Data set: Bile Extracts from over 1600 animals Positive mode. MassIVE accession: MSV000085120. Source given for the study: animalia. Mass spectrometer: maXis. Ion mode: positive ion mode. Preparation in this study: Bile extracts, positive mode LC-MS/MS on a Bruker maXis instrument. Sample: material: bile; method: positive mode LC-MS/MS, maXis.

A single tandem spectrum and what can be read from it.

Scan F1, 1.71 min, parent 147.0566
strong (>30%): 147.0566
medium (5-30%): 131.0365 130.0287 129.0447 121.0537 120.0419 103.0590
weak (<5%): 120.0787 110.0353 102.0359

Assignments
F1 (147.0566): Likely formula C8H6N2O ([M+H]+, ion C8H7N2O+).
Chance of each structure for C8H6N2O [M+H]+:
- 4-quinazolinol, Oc1ncnc2ccccc12: 0.12
- 3,1-benzoxazin-4-imine, N=c1ocnc2ccccc12: 0.04
- not listed: 0.84
